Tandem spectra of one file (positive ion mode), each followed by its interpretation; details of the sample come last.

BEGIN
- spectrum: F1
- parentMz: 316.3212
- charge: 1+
70.0643 (4)
88.0759 (7)
106.0853 (5)
133.0956 (3)
187.1127 (6)
298.3101 (23) [C19H40NO+ loss of H2O]
316.3213 (100) [precursor]
END
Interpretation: Composition C19H42NO2+; not identified further. Estimated probability 1.00. Retention time: 407 s.

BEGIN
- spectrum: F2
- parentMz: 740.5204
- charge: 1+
95.0864 (3)
123.1162 (4)
184.0748 (4)
245.2255 (5) [C18H29+]
263.2377 (11) [C18H31O+]
306.2736 (5)
337.2729 (9) [C21H37O3+]
599.5038 (100) [C39H67O4+]
600.4490 (3)
600.5067 (35)
601.5106 (7)
END
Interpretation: [M+H]+ of PE 36:4, C41H74NO8P (rule-based lipid annotation). Retention time: 471 s.

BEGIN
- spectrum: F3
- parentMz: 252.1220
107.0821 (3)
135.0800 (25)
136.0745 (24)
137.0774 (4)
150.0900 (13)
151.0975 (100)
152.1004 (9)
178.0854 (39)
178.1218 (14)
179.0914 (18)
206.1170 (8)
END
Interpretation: No annotation. Retention time: 286 s.

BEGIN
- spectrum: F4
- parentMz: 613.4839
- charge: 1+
95.0846 (6) [C7H11+]
107.0851 (9) [C8H11+]
109.1001 (11)
119.0848 (8) [C9H11+]
121.1002 (9) [C9H13+]
133.1004 (10) [C10H13+]
135.1157 (15)
145.1004 (9) [C11H13+]
147.1164 (15) [C11H15+]
149.1311 (11)
159.1165 (7) [C12H15+]
161.1316 (7) [C12H17+]
171.1165 (5) [C13H15+]
173.1311 (9)
175.1475 (7) [C13H19+]
259.2057 (13) [C18H27O+]
261.2218 (26) [C18H29O+]
317.2457 (5) [C21H33O2+]
333.2404 (15) [C21H33O3+]
335.2579 (49) [C21H35O3+]
336.2585 (9)
337.2741 (15) [C21H37O3+]
503.3728 (6) [C31H51O5+]
521.4364 (10) [C36H57O2+ loss of C3H8O3]
539.4476 (8) [C36H59O3+ loss of C3H6O2]
595.4682 (16) [C39H63O4+ loss of H2O]
596.4739 (8)
613.4820 (100) [precursor]
END
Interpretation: Likely formula C39H64O5 ([M+H]+, ion C39H65O5+). Class: Glycerolipids. Estimated probability 0.93. Retention time: 573 s.

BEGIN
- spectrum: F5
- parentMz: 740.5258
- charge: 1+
95.0853 (4)
121.1012 (5) [C9H13+]
123.1127 (4)
161.1300 (3)
184.0786 (3)
263.2367 (10) [C18H31O+]
264.2408 (3)
306.2762 (8)
337.2722 (11) [C21H37O3+]
599.5029 (100) [C39H67O4+]
600.5052 (43)
601.5103 (10)
END
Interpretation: Level 3: PE 36:4 | C41H74NO8P | [M+H]+. Retention time: 468 s.

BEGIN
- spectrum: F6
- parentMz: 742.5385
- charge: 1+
164.0067 (6)
263.2361 (5) [C18H31O+]
265.2532 (8) [C18H33O+]
306.2808 (19) [C20H36NO+]
307.2834 (7)
337.2761 (4)
339.2896 (4) [C21H39O3+]
576.5076 (3)
599.4921 (4)
601.5181 (100) [C39H69O4+]
602.5221 (46)
603.5269 (14)
604.5336 (4)
739.5127 (5)
END
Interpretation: PE 36:3, C41H76NO8P, [M+H]+; phosphatidylethanolamine by its class-specific fragments. Retention time: 583 s.

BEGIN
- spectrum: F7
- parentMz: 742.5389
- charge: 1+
109.0993 (4)
263.2349 (4)
265.2498 (4)
306.2787 (11) [C20H36NO+]
307.2805 (4)
308.2968 (4)
337.2723 (3)
339.2871 (3)
601.5192 (100) [C39H69O4+]
602.5212 (44)
603.5275 (11)
END
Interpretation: [M+H]+ of PE 36:3, C41H76NO8P (rule-based lipid annotation). Retention time: 587 s.

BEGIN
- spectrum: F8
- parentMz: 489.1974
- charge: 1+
85.0275 (19) [C4H5O2+]
97.0283 (17) [C5H5O2+]
99.0438 (15) [C5H7O2+]
103.0381 (46) [C4H7O3+]
109.0269 (18)
127.0381 (100) [C6H7O3+]
145.0478 (49)
146.0512 (11)
163.0588 (9)
169.0855 (5) [C9H13O3+]
183.1028 (28)
184.1051 (7)
187.0607 (12) [C8H11O5+]
271.0812 (6) [C12H15O7+]
289.0903 (7) [C12H17O8+]
END
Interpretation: Likely formula C22H32O12 ([M+H]+, ion C22H33O12+). Class: Saccharolipids. Estimated probability 0.95. Retention time: 230 s.

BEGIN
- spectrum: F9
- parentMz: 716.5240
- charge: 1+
109.1001 (3)
239.2357 (6) [C16H31O+]
306.2780 (9) [C20H36NO+]
337.2730 (5) [C21H37O3+]
575.5027 (100) [C37H67O4+]
576.5063 (41)
577.5107 (14)
END
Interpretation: PE 34:2, C39H74NO8P, [M+H]+; phosphatidylethanolamine by its class-specific fragments. Retention time: 572 s.

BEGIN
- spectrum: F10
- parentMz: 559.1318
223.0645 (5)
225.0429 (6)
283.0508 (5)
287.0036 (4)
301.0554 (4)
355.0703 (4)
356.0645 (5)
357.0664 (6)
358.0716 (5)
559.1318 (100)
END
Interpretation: No confident match or formula. Retention time: 536 s.

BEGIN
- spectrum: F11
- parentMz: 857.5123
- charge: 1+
283.0180 (100) [C6H13NaO9P+]
284.0226 (10)
575.5024 (20)
576.5092 (11)
577.5009 (5)
597.4822 (5)
598.4864 (4)
857.5161 (32) [precursor]
END
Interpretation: Likely formula C43H79O13P ([M+Na]+, ion C43H79NaO13P+). Class: Glycerophospholipids. Estimated probability 0.99. Retention time: 584 s.

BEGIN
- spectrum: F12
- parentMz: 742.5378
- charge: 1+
95.0833 (3)
164.0059 (6)
263.2350 (4)
265.2481 (4)
306.2786 (24) [C20H36NO+]
307.2822 (4)
339.2961 (3)
576.5104 (4)
598.4879 (3)
599.5092 (4)
601.5185 (100) [C39H69O4+]
602.5215 (39)
603.5276 (15)
604.5402 (4)
739.5092 (4)
END
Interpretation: Level 3: PE 36:3 | C41H76NO8P | [M+H]+. Retention time: 581 s.

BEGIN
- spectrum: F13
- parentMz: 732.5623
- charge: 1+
184.0723 (11) [C9H12O4+•]
245.2258 (4) [C18H29+]
262.2521 (22) [C18H32N+]
263.2499 (9)
272.2583 (7) [C16H34NO2+]
280.2630 (38) [C18H34NO+]
281.2675 (8)
298.2724 (23) [C18H36NO2+]
299.2776 (5)
314.2701 (5) [C18H36NO3+]
316.2848 (5) [C18H38NO3+]
516.4764 (5)
534.4875 (20) [C34H64NO3+]
535.4907 (9)
552.4990 (100) [C34H66NO4+]
553.5015 (40)
554.5052 (10)
570.5088 (47) [C34H68NO5+]
571.5114 (19)
572.5117 (4)
END
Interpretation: Likely formula C40H77NO10 ([M+H]+, ion C40H78NO10+). Class: Sphingolipids. Estimated probability 0.99. Retention time: 578 s.

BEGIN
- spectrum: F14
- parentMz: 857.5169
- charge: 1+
283.0180 (100) [C6H13NaO9P+]
284.0214 (8)
575.5065 (17) [C37H67O4+]
576.5068 (11)
577.5087 (4)
597.4831 (5)
857.5146 (26) [precursor]
END
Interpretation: Likely formula C43H79O13P ([M+Na]+, ion C43H79NaO13P+). Class: Glycerophospholipids. Estimated probability 0.99. Retention time: 588 s.

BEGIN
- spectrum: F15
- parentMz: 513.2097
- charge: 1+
185.0434 (16) [C8H9O5+]
351.1565 (100) [C20H24NaO4+]
352.1578 (30)
353.1619 (4)
513.2122 (17) [precursor]
END
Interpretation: Likely formula C26H34O9 ([M+Na]+, ion C26H34NaO9+). Estimated probability 0.95. Retention time: 326 s.

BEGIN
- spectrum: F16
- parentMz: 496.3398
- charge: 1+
86.0974 (5)
104.1073 (17) [C5H14NO+]
124.9985 (8)
184.0723 (100) [C5H15NO4P+]
313.2793 (8)
478.3306 (4) [C24H49NO6P+ loss of H2O]
496.3403 (13) [precursor]
END
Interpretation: Level 3: LPC 16:0 | C24H50NO7P | [M+H]+. Retention time: 422 s.

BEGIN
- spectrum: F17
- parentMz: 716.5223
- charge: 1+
239.2360 (4) [C16H31O+]
263.2348 (4)
306.2773 (6) [C20H36NO+]
337.2730 (4) [C21H37O3+]
575.5040 (100) [C37H67O4+]
576.5092 (36)
577.5156 (13) [C37H69O4+]
599.4261 (4)
END
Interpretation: phosphatidylethanolamine; PE 34:2; C39H74NO8P; [M+H]+. Only the total of carbons and double bonds is known. Retention time: 573 s.

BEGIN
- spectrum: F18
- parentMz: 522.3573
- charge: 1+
104.1058 (14)
184.0723 (100) [C5H15NO4P+]
185.0729 (6)
339.2870 (5)
504.3507 (7)
522.3511 (14) [precursor]
END
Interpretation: LPC 18:1, C26H52NO7P, [M+H]+; lysophosphatidylcholine by its class-specific fragments. Retention time: 430 s.

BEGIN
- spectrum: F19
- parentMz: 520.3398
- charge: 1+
86.0948 (4)
104.1064 (23) [C5H14NO+]
124.9987 (7)
184.0721 (100) [C9H12O4+•]
185.0759 (9)
258.1105 (5) [C8H21NO6P+]
337.2730 (3)
502.3312 (5) [C26H49NO6P+ loss of H2O]
520.3383 (17) [precursor]
END
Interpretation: lysophosphatidylcholine; LPC 18:2; C26H50NO7P; [M+H]+. Retention time: 410 s.

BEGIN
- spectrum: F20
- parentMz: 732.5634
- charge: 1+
184.0726 (5)
245.2260 (5) [C18H29+]
262.2517 (29) [C18H32N+]
263.2381 (7) [C18H31O+]
272.2575 (10) [C16H34NO2+]
280.2625 (40) [C18H34NO+]
281.2657 (8)
298.2730 (21) [C18H36NO2+]
299.2775 (6)
314.2684 (4)
316.2852 (5) [C18H38NO3+]
516.4796 (5)
534.4888 (19) [C34H64NO3+]
535.4915 (8)
552.4991 (100) [C34H66NO4+]
553.5024 (39)
554.5046 (6)
570.5095 (41) [C34H68NO5+]
571.5130 (16)
END
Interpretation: Likely formula C40H77NO10 ([M+H]+, ion C40H78NO10+). Class: Sphingolipids. Estimated probability 0.99. Retention time: 579 s.

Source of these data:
Source given for the study: food metagenome
MS platform: maXis
This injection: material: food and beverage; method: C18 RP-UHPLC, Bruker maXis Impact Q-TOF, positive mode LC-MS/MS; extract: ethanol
Title: Global Foodomics dataset 3500
